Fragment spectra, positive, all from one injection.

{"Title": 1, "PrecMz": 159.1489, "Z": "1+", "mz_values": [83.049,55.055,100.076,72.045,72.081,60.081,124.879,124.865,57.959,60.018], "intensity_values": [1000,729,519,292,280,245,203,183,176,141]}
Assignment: The ion is C8H19N2O+. (p = 1.00). Eluted at 1199 s. Collision energy 53.
Possible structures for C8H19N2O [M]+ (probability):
  (5-amino-5-oxopentyl)-trimethylazanium, C[N+](C)(C)CCCCC(N)=O: 0.07
  (5-amino-5-oxopentan-2-yl)-trimethylazanium, CC(CCC(N)=O)[N+](C)(C)C: 0.04
  CC(CC(N)=O)C[N+](C)(C)C (in silico): 0.03
  something else: 0.86
Annotated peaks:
  m/z 100.076 C5H10NO+ (C3H9N lost)
  m/z 83.049 C5H7O+ (C3H12N2 lost)
  m/z 72.081 C4H10N+ (C4H9NO lost)
  m/z 72.045 C3H6NO+ (C5H13N lost)
  m/z 60.081 C3H10N+ (C5H9NO lost)
  m/z 55.055 C4H7+

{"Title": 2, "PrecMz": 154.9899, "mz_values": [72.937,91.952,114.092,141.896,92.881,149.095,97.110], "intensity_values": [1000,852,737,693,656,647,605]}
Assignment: No annotation. Eluted at 1203 s. Collision energy 53.

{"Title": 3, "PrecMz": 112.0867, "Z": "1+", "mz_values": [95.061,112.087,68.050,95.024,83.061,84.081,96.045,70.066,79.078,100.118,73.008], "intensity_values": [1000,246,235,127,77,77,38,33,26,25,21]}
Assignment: The ion is C5H10N3+. Class: Organonitrogen compounds. (p = 1.00). Eluted at 1216 s. Collision energy 53.
Annotated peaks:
  m/z 112.087 C5H10N3+ (precursor)
  m/z 95.061 C5H7N2+ (NH3 lost)
  m/z 83.061 C4H7N2+ (CH3N lost)
  m/z 68.050 C4H6N+ (CH4N2 lost)

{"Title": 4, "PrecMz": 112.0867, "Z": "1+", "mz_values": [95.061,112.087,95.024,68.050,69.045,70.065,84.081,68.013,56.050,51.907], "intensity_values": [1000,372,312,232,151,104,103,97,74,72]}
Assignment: Likely formula C5H9N3 ([M+H]+, ion C5H10N3+). (p = 0.99). Eluted at 1239 s. Collision energy 53.
Possible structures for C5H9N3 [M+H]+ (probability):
  Histamine, NCCc1c[nH]cn1: 0.13
  something else: 0.87
Annotated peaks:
  m/z 112.087 C5H10N3+ (precursor)
  m/z 95.061 C5H7N2+ (NH3 lost)
  m/z 70.065 C4H8N+ (CH2N2 lost)
  m/z 69.045 C3H5N2+ (C2H5N lost)
  m/z 68.050 C4H6N+ (CH4N2 lost)
  m/z 56.050 C3H6N+ (C2H4N2 lost)

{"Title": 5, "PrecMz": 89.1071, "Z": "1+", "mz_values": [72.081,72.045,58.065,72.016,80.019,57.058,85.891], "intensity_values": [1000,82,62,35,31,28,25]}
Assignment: Likely formula C4H12N2 ([M+H]+, ion C4H13N2+). (p = 0.97). Eluted at 1301 s. Collision energy 53.
Possible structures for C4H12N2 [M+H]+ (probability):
  Putrescine, NCCCCN: 0.28
  N'-methylpropane-1,3-diamine, CNCCCN: 0.04
  1,1-Dimethylethylenediamine, CN(C)CCN: 0.03
  something else: 0.65
Annotated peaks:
  m/z 72.081 C4H10N+ (NH3 lost)
  m/z 58.065 C3H8N+ (CH5N lost)

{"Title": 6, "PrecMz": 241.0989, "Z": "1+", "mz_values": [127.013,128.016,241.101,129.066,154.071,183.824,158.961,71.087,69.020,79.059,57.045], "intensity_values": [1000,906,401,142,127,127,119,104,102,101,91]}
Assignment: No confident match or formula. Eluted at 1348 s. Collision energy 53.

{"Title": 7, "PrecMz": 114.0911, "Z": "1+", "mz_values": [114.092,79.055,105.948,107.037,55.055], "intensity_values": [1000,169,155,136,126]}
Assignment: The ion is C6H12NO+. (p = 1.00). Eluted at 1426 s. Collision energy 53.
Annotated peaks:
  m/z 114.092 C6H12NO+ (precursor)
  m/z 79.055 C6H7+ (H2O + NH3 lost)
  m/z 55.055 C4H7+ (C2H5NO lost)

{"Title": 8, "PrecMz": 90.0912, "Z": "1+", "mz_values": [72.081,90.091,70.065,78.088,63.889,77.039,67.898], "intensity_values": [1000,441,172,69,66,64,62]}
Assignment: Likely formula C4H11NO ([M+H]+, ion C4H12NO+). Class: Organonitrogen compounds. (p = 0.96). Eluted at 1696 s. Collision energy 53.
Possible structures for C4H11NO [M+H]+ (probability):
  Dimethylethanolamine, CN(C)CCO: 0.50
  2-(ethylamino)ethanol, CCNCCO: 0.09
  something else: 0.41
Annotated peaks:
  m/z 90.091 C4H12NO+ (precursor)
  m/z 72.081 C4H10N+ (H2O lost)

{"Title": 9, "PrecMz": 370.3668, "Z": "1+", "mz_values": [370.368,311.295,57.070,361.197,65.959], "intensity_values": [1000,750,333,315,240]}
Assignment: The ion is C23H48NO2+. (p = 0.94). Eluted at 1696 s. Collision energy 53.
Annotated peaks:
  m/z 370.368 C23H48NO2+ (precursor)
  m/z 311.295 C20H39O2+ (C3H9N lost)
  m/z 57.070 C4H9+

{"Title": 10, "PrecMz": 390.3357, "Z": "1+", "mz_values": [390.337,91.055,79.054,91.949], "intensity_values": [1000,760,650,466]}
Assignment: The ion is C25H44NO2+. (p = 0.97). Eluted at 1710 s. Collision energy 53.
Annotated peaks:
  m/z 390.337 C25H44NO2+ (precursor)
  m/z 91.055 C7H7+
  m/z 79.054 C6H7+

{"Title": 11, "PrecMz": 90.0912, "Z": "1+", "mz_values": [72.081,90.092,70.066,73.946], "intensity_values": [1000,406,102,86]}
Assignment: Likely formula C4H11NO ([M+H]+, ion C4H12NO+). (p = 0.92). Eluted at 1767 s. Collision energy 53.
Possible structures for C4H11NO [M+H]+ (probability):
  Dimethylethanolamine, CN(C)CCO: 0.41
  2-(ethylamino)ethanol, CCNCCO: 0.09
  N-methylpropan-1-amine oxide, CCC[NH+](C)[O-]: 0.08
  something else: 0.42
Annotated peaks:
  m/z 90.092 C4H12NO+ (precursor)
  m/z 72.081 C4H10N+ (H2O lost)

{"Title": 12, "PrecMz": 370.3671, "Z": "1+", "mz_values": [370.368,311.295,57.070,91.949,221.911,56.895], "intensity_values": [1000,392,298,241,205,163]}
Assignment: The ion is C23H48NO2+. (p = 0.93). Eluted at 1767 s. Collision energy 53.
Annotated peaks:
  m/z 370.368 C23H48NO2+ (precursor)
  m/z 311.295 C20H39O2+ (C3H9N lost)
  m/z 57.070 C4H9+

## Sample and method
Organism: Rattus norvegicus
MS platform: Thermo Q Exactive Orbitrap
Preparation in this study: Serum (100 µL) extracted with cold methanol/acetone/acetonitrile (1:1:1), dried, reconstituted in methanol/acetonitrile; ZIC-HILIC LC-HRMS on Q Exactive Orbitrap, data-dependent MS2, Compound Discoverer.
Sample metadata: health: control (group housed); time: 3 weeks treatment; treatment: vehicle (saline); material: serum; chromatography: HILIC; SeQuant ZIC-HILIC (150 x 2.1mm,5um)
Study: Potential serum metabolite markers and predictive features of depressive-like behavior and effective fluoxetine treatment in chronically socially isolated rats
